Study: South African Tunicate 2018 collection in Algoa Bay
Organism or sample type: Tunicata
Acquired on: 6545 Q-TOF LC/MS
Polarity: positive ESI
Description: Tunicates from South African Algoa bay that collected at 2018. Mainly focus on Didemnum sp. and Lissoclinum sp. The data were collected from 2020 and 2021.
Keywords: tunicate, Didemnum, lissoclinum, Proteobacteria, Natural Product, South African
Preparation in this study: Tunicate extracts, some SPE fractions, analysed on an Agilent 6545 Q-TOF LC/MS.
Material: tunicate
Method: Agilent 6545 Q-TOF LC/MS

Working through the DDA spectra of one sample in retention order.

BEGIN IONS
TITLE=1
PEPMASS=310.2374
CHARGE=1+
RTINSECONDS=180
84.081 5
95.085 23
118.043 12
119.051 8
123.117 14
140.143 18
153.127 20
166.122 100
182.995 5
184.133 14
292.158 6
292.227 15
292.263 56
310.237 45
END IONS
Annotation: Composition C18H32NO3+; not identified further.
Peak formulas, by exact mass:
  310.237: C18H32NO3+ precursor
  292.227: C18H30NO2+
  184.133: C10H18NO2+
  166.122: C10H16NO+
  153.127: C10H17O+
  140.143: C9H18N+
  123.117: C9H15+
  95.085: C7H11+
  84.081: C5H10N+

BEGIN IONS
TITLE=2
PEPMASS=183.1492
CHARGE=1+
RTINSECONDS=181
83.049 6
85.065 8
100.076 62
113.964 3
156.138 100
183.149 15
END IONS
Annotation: Composition C10H19N2O+; not identified further.
Peak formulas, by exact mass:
  183.149: C10H19N2O+ precursor
  156.138: C9H18NO+
  100.076: C5H10NO+
  85.065: C5H9O+
  83.049: C5H7O+

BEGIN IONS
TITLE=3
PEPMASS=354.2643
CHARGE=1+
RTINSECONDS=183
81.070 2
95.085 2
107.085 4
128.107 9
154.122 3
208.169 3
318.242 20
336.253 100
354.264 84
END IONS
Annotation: Ion C20H36NO4+, likely [M+H]+ of C20H35NO4; structure open.
Peak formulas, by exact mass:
  354.264: C20H36NO4+ precursor
  336.253: C20H34NO3+
  318.242: C20H32NO2+
  128.107: C7H14NO+

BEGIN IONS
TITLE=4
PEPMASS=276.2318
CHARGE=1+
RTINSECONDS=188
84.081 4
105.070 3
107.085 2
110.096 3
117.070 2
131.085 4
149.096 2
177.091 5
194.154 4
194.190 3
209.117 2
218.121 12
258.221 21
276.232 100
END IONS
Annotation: Composition C18H30NO+; not identified further.
Peak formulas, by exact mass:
  276.232: C18H30NO+ precursor
  258.221: C18H28N+
  194.190: C13H24N+
  194.154: C12H20NO+
  149.096: C10H13O+
  131.085: C10H11+
  117.070: C9H9+
  110.096: C7H12N+
  107.085: C8H11+
  105.070: C8H9+
  84.081: C5H10N+

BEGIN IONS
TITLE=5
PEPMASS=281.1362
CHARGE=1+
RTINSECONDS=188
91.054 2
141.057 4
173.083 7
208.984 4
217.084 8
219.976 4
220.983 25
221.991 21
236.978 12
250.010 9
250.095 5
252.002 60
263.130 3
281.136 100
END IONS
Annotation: No confident match or formula.

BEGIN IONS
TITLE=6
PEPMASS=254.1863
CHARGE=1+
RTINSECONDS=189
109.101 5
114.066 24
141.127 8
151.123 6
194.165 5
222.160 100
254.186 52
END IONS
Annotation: Ion C13H24N3O2+, likely [M+H]+ of C13H23N3O2; structure open.
Peak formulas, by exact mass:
  254.186: C13H24N3O2+ precursor
  222.160: C12H20N3O+
  194.165: C11H20N3+
  151.123: C9H15N2+
  141.127: C9H17O+
  114.066: C4H8N3O+
  109.101: C8H13+

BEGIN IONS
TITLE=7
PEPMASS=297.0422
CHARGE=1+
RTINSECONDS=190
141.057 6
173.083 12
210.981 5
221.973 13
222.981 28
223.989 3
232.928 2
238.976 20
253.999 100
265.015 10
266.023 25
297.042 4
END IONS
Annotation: Ion C16H10ClN2O2+; neutral C16H9ClN2O2, RDBE 13; structure open.
Peak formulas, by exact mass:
  297.042: C16H10ClN2O2+ precursor
  266.023: C15H7ClN2O+•

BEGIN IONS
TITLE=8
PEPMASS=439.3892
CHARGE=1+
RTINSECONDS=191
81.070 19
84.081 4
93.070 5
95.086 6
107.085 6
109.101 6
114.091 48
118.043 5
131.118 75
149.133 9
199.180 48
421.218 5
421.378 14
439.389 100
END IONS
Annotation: Best ion formula, uncertain: C26H51N2O3+.
Peak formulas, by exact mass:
  439.389: C26H51N2O3+ precursor
  421.378: C26H49N2O2+
  199.180: C11H23N2O+
  149.133: C11H17+
  131.118: C6H15N2O+
  114.091: C6H12NO+
  109.101: C8H13+
  107.085: C8H11+
  95.086: C7H11+
  93.070: C7H9+
  84.081: C5H10N+
  81.070: C6H9+
